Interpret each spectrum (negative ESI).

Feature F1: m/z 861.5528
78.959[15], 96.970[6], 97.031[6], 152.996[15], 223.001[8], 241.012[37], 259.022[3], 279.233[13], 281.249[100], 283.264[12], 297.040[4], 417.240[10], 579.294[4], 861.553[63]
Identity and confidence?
Fragments are those of a phosphatidylinositol. Mass fits PI 18:1_18:1, C45H83O13P, as [M-H]-. Double-bond positions are not determined. Observed at 775 s. Energy setting: 30.
Peak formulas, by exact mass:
- 78.959 O3P-
- 96.970 H2O4P-
- 152.996 C3H6O5P-
- 223.001 C6H8O7P-
- 241.012 C6H10O8P-
- 279.233 C18H31O2-
- 281.249 C18H33O2-
- 283.264 C18H35O2-
- 861.553 C45H82O13P- precursor

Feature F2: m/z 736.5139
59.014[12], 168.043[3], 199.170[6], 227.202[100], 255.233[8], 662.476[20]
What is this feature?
PC 14:0_14:0, C36H72NO8P, [M+CH3COO]-; phosphatidylcholine by its class-specific fragments. Observed at 763 s. Energy setting: 30.
Peak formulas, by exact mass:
- 59.014 C2H3O2-
- 199.170 C12H23O2-
- 227.202 C14H27O2-
- 255.233 C16H31O2-
- 662.476 C35H69NO8P- loss of C3H6O2

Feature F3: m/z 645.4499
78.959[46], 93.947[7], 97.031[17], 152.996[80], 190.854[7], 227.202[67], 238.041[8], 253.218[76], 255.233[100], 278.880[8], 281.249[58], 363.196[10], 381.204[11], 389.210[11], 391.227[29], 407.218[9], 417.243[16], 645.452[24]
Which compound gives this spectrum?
phosphatidic acid; PA 32:1; C35H67O8P; [M-H]-. Observed at 757 s. Energy setting: 30.
Peak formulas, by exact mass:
- 78.959 O3P-
- 152.996 C3H6O5P-
- 227.202 C14H27O2-
- 253.218 C16H29O2-
- 255.233 C16H31O2-
- 281.249 C18H33O2-
- 363.196 C17H32O6P-
- 381.204 C17H34O7P-
- 389.210 C19H34O6P-
- 391.227 C19H36O6P-
- 407.218 C19H36O7P-
- 417.243 C21H38O6P-
- 645.452 C35H66O8P- precursor

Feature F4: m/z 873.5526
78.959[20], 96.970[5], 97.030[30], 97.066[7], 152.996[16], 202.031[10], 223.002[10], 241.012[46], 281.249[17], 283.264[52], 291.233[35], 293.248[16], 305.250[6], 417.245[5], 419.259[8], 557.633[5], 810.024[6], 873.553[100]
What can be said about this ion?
phosphatidylinositol; PI 37:3; C46H83O13P; [M-H]-. Observed at 776 s. Energy setting: 30.
Peak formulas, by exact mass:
- 78.959 O3P-
- 96.970 H2O4P-
- 97.030 C5H5O2-
- 97.066 C6H9O-
- 152.996 C3H6O5P-
- 223.002 C6H8O7P-
- 241.012 C6H10O8P-
- 281.249 C18H33O2-
- 283.264 C18H35O2-
- 291.233 C19H31O2-
- 293.248 C19H33O2-
- 305.250 C20H33O2-
- 417.245 C28H33O3-
- 873.553 C46H82O13P- precursor

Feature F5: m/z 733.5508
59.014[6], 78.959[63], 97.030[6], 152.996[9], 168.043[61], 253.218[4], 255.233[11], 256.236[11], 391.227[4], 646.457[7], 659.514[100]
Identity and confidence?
Lipid SM 32:1;O2 (C37H75N2O6P, [M+CH3COO]-); chains and positions are not fixed. Observed at 750 s. Energy setting: 30.
Peak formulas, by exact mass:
- 59.014 C2H3O2-
- 78.959 O3P-
- 97.030 C5H5O2-
- 152.996 C3H6O5P-
- 168.043 C4H11NO4P-
- 255.233 C16H31O2-
- 659.514 C36H72N2O6P- loss of C3H6O2

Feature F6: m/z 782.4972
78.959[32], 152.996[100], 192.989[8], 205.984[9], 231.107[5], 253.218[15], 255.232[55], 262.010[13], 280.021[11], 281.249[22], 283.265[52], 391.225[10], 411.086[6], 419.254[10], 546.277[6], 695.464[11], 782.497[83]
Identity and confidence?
Lipid PS 34:1 (C40H76NO10P, [M+Na-2H]-); chains and positions are not fixed. This ion alone may not settle the call. Observed at 766 s. Energy setting: 30.
Peak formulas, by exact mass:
- 78.959 O3P-
- 192.989 C3H7NaO6P-
- 205.984 C3H6NNaO6P-
- 253.218 C16H29O2-
- 255.232 C16H31O2-
- 262.010 C6H10NNaO7P-
- 281.249 C18H33O2-
- 283.265 C18H35O2-
- 782.497 C40H74NNaO10P- precursor

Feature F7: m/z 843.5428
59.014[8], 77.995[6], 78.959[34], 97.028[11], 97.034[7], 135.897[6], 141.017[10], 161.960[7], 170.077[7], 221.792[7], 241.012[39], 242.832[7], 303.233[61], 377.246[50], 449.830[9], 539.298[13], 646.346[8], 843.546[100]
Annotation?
Ion formula C45H80O12P-; adduct and structure open. Class: Glycerophospholipids. Observed at 759 s. Energy setting: 30.
Peak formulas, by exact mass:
- 59.014 C2H3O2-
- 78.959 O3P-
- 241.012 C6H10O8P-
- 303.233 C20H31O2-
- 539.298 C25H48O10P-
- 646.346 C32H55O11P-•
- 843.546 C45H80O12P- precursor

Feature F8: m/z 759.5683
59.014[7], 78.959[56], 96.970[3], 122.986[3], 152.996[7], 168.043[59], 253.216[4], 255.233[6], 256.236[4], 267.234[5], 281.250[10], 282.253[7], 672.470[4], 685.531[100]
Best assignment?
Ion C41H80N2O8P-, likely [M+CH3COO]- of C39H77N2O6P; structure open. Class: Sphingolipids. Observed at 758 s. Energy setting: 30.
Peak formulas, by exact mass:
- 59.014 C2H3O2-
- 78.959 O3P-
- 152.996 C3H6O5P-
- 168.043 C4H11NO4P-
- 255.233 C16H31O2-
- 267.234 C17H31O2-
- 281.250 C18H33O2-
- 685.531 C38H74N2O6P- loss of C3H6O2

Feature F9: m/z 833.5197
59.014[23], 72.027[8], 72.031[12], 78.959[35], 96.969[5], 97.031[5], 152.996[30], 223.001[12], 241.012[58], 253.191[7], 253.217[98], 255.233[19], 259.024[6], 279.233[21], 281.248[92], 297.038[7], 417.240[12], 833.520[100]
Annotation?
Head-group and chain ions give phosphatidylinositol: PI 16:1_18:1, C43H79O13P, [M-H]-. Observed at 750 s. Energy setting: 30.
Peak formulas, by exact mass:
- 59.014 C2H3O2-
- 78.959 O3P-
- 96.969 H2O4P-
- 152.996 C3H6O5P-
- 223.001 C6H8O7P-
- 241.012 C6H10O8P-
- 253.217 C16H29O2-
- 255.233 C16H31O2-
- 279.233 C18H31O2-
- 281.248 C18H33O2-
- 417.240 C21H38O6P-
- 833.520 C43H78O13P- precursor

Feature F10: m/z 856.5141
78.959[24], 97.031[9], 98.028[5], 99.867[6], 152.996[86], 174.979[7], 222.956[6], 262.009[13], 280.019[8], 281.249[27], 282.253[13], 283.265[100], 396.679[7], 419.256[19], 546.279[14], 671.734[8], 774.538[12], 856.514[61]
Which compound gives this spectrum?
Lipid PS 40:6 (C46H78NO10P, [M+Na-2H]-); chains and positions are not fixed. This ion alone may not settle the call. Observed at 774 s. Energy setting: 30.
Peak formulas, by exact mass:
- 78.959 O3P-
- 262.009 C6H10NNaO7P-
- 280.019 C6H12NNaO8P-
- 281.249 C18H33O2-
- 283.265 C18H35O2-
- 546.279 C24H46NNaO9P-
- 856.514 C46H76NNaO10P- precursor

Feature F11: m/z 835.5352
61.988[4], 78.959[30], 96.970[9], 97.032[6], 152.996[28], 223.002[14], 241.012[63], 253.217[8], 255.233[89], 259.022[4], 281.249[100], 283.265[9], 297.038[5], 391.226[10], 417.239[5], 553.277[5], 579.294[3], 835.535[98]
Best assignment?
Lipid: PI 16:0_18:1 (C43H81O13P, [M-H]-). Double-bond positions are not determined. Observed at 760 s. Energy setting: 30.
Peak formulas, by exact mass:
- 78.959 O3P-
- 96.970 H2O4P-
- 152.996 C3H6O5P-
- 223.002 C6H8O7P-
- 241.012 C6H10O8P-
- 253.217 C16H29O2-
- 255.233 C16H31O2-
- 259.022 C6H12O9P-
- 281.249 C18H33O2-
- 283.265 C18H35O2-
- 297.038 C9H14O9P-
- 417.239 C21H38O6P-
- 553.277 C25H46O11P-
- 835.535 C43H80O13P- precursor

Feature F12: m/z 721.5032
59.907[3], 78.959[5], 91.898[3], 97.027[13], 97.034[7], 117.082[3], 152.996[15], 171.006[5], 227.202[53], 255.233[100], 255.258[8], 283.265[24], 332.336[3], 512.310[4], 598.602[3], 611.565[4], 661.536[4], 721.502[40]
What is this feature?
Lipid: PG 16:0_16:0 (C38H75O10P, [M-H]-). Observed at 764 s. Energy setting: 30.
Peak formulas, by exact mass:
- 78.959 O3P-
- 152.996 C3H6O5P-
- 171.006 C3H8O6P-
- 227.202 C14H27O2-
- 255.233 C16H31O2-
- 283.265 C18H35O2-
- 721.502 C38H74O10P- precursor

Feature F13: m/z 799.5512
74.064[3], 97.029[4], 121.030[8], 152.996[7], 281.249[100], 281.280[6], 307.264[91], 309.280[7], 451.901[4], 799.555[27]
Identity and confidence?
Lipid: PG 18:1_20:2 (C44H81O10P, [M-H]-). Observed at 765 s. Energy setting: 30.
Peak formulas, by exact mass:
- 97.029 C5H5O2-
- 121.030 C7H5O2-
- 152.996 C3H6O5P-
- 281.249 C18H33O2-
- 307.264 C20H35O2-
- 309.280 C20H37O2-
- 799.555 C44H80O10P- precursor

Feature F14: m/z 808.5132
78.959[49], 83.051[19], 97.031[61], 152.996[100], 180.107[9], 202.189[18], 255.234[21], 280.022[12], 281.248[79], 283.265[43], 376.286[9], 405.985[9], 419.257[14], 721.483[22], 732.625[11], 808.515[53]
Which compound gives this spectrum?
Lipid PS 36:2 (C42H78NO10P, [M+Na-2H]-); chains and positions are not fixed. This ion alone may not settle the call. Observed at 774 s. Energy setting: 30.
Peak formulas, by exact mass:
- 78.959 O3P-
- 83.051 C5H7O-
- 255.234 C16H31O2-
- 281.248 C18H33O2-
- 283.265 C18H35O2-
- 808.515 C42H76NNaO10P- precursor

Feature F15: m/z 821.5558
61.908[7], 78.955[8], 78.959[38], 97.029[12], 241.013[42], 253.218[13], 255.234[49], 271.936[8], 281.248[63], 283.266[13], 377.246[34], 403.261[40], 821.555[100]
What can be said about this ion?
Ion formula C43H82O12P-; adduct and structure open. Class: Glycerophospholipids. Observed at 776 s. Energy setting: 30.
Peak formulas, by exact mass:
- 78.959 O3P-
- 97.029 C5H5O2-
- 253.218 C16H29O2-
- 255.234 C16H31O2-
- 281.248 C18H33O2-
- 283.266 C18H35O2-
- 403.261 C21H40O5P-
- 821.555 C43H82O12P- precursor

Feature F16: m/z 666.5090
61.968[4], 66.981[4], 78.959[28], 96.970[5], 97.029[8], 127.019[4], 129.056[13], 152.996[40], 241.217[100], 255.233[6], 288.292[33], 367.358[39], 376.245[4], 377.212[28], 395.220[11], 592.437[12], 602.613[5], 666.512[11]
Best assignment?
The ion is best explained as C35H73NO8P-. Observed at 771 s. Energy setting: 30.
Peak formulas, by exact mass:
- 78.959 O3P-
- 96.970 H2O4P-
- 97.029 C5H5O2-
- 129.056 C6H9O3-
- 152.996 C3H6O5P-
- 241.217 C15H29O2-
- 255.233 C16H31O2-
- 288.292 C17H38NO2-
- 367.358 C24H47O2-
- 395.220 C18H36O7P-
- 592.437 C31H63NO7P- loss of C4H10O
- 666.512 C35H73NO8P- precursor

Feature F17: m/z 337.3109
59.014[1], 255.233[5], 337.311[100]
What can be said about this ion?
Ion formula C22H41O2-; adduct and structure open. Possibly formed in the source. Observed at 778 s. Energy setting: 30.
Peak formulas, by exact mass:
- 59.014 C2H3O2-
- 255.233 C16H31O2- loss of C6H10
- 337.311 C22H41O2- precursor

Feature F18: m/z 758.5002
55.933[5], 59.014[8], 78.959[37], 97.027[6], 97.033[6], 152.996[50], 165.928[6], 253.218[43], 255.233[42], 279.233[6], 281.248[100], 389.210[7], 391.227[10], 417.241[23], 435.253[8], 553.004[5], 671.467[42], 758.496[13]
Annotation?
Lipid: PS 16:1_18:1 (C40H74NO10P, [M-H]-). Observed at 748 s. Energy setting: 30.
Peak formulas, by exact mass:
- 59.014 C2H3O2-
- 78.959 O3P-
- 152.996 C3H6O5P-
- 253.218 C16H29O2-
- 255.233 C16H31O2-
- 279.233 C18H31O2-
- 281.248 C18H33O2-
- 417.241 C21H38O6P-
- 435.253 C21H40O7P-
- 671.467 C37H68O8P- loss of C3H5NO2
- 758.496 C40H73NO10P- precursor

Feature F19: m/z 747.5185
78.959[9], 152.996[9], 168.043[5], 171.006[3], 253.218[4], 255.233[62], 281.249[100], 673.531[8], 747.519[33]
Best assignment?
Head-group and chain ions give phosphatidylglycerol (or its isomer BMP): PG 16:0_18:1, C40H77O10P, [M-H]-. Observed at 766 s. Energy setting: 30.
Peak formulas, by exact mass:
- 78.959 O3P-
- 152.996 C3H6O5P-
- 255.233 C16H31O2-
- 281.249 C18H33O2-
- 747.519 C40H76O10P- precursor

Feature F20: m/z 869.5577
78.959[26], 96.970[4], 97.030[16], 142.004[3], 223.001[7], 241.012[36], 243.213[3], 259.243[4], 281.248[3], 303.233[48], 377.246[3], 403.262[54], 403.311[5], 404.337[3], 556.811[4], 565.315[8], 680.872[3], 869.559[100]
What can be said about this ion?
Ion formula C47H82O12P-; adduct and structure open. Class: Glycerophospholipids. Observed at 764 s. Energy setting: 30.
Peak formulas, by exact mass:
- 78.959 O3P-
- 96.970 H2O4P-
- 97.030 C5H5O2-
- 223.001 C6H8O7P-
- 241.012 C6H10O8P-
- 243.213 C18H27-
- 259.243 C19H31-
- 281.248 C18H33O2-
- 303.233 C20H31O2-
- 565.315 C27H50O10P-
- 869.559 C47H82O12P- precursor

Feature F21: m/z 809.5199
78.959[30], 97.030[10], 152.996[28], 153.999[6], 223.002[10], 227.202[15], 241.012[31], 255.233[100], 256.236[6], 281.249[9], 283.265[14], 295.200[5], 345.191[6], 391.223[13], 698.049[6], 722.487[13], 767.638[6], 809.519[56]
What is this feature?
Level 3: PI 16:0_16:0 | C41H79O13P | [M-H]-. Observed at 756 s. Energy setting: 30.
Peak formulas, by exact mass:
- 78.959 O3P-
- 97.030 C5H5O2-
- 152.996 C3H6O5P-
- 223.002 C6H8O7P-
- 227.202 C14H27O2-
- 241.012 C6H10O8P-
- 255.233 C16H31O2-
- 281.249 C18H33O2-
- 283.265 C18H35O2-
- 345.191 C17H29O7-
- 391.223 C19H36O6P-
- 809.519 C41H78O13P- precursor

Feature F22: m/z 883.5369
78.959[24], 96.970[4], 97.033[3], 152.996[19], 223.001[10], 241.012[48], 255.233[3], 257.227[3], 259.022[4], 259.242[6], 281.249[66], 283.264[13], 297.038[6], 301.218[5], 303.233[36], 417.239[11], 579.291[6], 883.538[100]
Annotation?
Fragments are those of a phosphatidylinositol. Mass fits PI 18:1_20:4, C47H81O13P, as [M-H]-. Observed at 758 s. Energy setting: 30.
Peak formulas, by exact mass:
- 78.959 O3P-
- 96.970 H2O4P-
- 152.996 C3H6O5P-
- 223.001 C6H8O7P-
- 241.012 C6H10O8P-
- 255.233 C16H31O2-
- 257.227 C19H29-
- 259.022 C6H12O9P-
- 259.242 C19H31-
- 281.249 C18H33O2-
- 283.264 C18H35O2-
- 301.218 C20H29O2-
- 303.233 C20H31O2-
- 417.239 C21H38O6P-
- 579.291 C27H48O11P-
- 883.538 C47H80O13P- precursor

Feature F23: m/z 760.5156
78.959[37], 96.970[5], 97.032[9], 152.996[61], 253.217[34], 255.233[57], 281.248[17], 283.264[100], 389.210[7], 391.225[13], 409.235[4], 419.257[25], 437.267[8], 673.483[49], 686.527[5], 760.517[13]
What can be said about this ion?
Lipid: PS 34:1 (C40H76NO10P, [M-H]-). Observed at 775 s. Energy setting: 30.
Peak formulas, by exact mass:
- 78.959 O3P-
- 96.970 H2O4P-
- 152.996 C3H6O5P-
- 253.217 C16H29O2-
- 255.233 C16H31O2-
- 281.248 C18H33O2-
- 283.264 C18H35O2-
- 409.235 C19H38O7P-
- 419.257 C21H40O6P-
- 437.267 C21H42O7P-
- 673.483 C37H70O8P- loss of C3H5NO2
- 760.517 C40H75NO10P- precursor

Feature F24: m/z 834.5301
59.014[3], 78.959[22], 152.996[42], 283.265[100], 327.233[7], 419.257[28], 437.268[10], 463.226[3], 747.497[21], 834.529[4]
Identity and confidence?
phosphatidylserine; PS 18:0_22:6; C46H78NO10P; [M-H]-. Observed at 775 s. Energy setting: 30.
Peak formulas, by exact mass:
- 78.959 O3P-
- 152.996 C3H6O5P-
- 283.265 C18H35O2-
- 747.497 C43H72O8P- loss of C3H5NO2
- 834.529 C46H77NO10P- precursor

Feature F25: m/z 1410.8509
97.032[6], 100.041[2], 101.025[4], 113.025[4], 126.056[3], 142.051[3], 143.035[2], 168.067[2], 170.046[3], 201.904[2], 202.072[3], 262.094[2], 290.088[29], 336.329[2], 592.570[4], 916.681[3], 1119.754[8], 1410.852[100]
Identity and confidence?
Ion formula C69H124N3O26-; adduct and structure open. Class: Sphingolipids. Observed at 772 s. Energy setting: 30.
Peak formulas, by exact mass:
- 100.041 C4H6NO2-
- 101.025 C4H5O3-
- 113.025 C5H5O3-
- 126.056 C6H8NO2-
- 142.051 C6H8NO3-
- 143.035 C6H7O4-
- 168.067 C8H10NO3-
- 170.046 C7H8NO4-
- 202.072 C8H12NO5-
- 262.094 C10H16NO7-
- 290.088 C11H16NO8-
- 336.329 C22H42NO-
- 1410.852 C69H124N3O26- precursor

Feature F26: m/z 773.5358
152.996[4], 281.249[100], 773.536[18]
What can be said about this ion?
Level 3: PG 18:1_18:1 | C42H79O10P | [M-H]-. Observed at 763 s. Energy setting: 30.
Peak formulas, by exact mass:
- 152.996 C3H6O5P-
- 281.249 C18H33O2-
- 773.536 C42H78O10P- precursor

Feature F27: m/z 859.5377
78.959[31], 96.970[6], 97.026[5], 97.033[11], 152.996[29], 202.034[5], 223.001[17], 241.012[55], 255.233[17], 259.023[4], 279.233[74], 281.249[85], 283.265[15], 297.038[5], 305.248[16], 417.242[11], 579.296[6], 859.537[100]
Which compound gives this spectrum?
PI 18:1_18:2, C45H81O13P, [M-H]-; phosphatidylinositol by its class-specific fragments. Double-bond positions are not determined. Observed at 754 s. Energy setting: 30.
Peak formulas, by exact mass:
- 78.959 O3P-
- 96.970 H2O4P-
- 152.996 C3H6O5P-
- 223.001 C6H8O7P-
- 241.012 C6H10O8P-
- 255.233 C16H31O2-
- 259.023 C6H12O9P-
- 279.233 C18H31O2-
- 281.249 C18H33O2-
- 283.265 C18H35O2-
- 305.248 C20H33O2-
- 579.296 C27H48O11P-
- 859.537 C45H80O13P- precursor

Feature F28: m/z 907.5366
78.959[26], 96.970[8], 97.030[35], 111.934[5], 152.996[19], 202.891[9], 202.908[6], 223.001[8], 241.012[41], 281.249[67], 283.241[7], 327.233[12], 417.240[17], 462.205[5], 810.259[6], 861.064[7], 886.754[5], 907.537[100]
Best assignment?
[M-H]- of PI 18:1_22:6, C49H81O13P (rule-based lipid annotation). Chain lengths come from the fragments; sn-positions and double-bond positions are open. Observed at 749 s. Energy setting: 30.
Peak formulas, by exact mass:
- 78.959 O3P-
- 96.970 H2O4P-
- 97.030 C5H5O2-
- 152.996 C3H6O5P-
- 223.001 C6H8O7P-
- 241.012 C6H10O8P-
- 281.249 C18H33O2-
- 283.241 C21H31-
- 907.537 C49H80O13P- precursor

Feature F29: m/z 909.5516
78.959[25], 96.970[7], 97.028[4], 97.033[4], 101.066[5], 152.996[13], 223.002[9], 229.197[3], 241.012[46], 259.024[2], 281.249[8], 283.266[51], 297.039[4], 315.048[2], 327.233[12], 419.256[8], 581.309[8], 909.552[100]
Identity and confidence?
phosphatidylinositol; PI 18:0_22:6; C49H83O13P; [M-H]-. Observed at 770 s. Energy setting: 30.
Peak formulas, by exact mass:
- 78.959 O3P-
- 96.970 H2O4P-
- 152.996 C3H6O5P-
- 223.002 C6H8O7P-
- 229.197 C17H25-
- 241.012 C6H10O8P-
- 281.249 C18H33O2-
- 283.266 C18H35O2-
- 327.233 C22H31O2-
- 419.256 C21H40O6P-
- 581.309 C27H50O11P-
- 909.552 C49H82O13P- precursor

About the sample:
Species: Mus musculus
Mass spectrometer: Thermo Q Exactive Plus Orbitrap
Sample: material: Neuro2A cells; strain: N2A Piezo1 knockout cell line; time: 48 hours after transfection; method: negative ionization, reversed phase lipidomics; chromatography: Reversed phase; Agilent InfinityLab Poroshell 120 EC-C18 (100 x 3mm,2.7um)
Data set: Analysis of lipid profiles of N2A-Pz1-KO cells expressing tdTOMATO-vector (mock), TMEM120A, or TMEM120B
